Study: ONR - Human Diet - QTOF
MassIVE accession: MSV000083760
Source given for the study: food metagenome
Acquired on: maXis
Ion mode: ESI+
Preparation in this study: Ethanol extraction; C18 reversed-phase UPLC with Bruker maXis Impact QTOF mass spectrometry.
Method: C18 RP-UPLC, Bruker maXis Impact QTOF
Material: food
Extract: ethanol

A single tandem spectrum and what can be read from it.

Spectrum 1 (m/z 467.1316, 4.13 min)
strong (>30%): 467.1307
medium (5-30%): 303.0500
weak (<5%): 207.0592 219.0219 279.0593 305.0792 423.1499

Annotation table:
1 (467.1316): Not annotated.
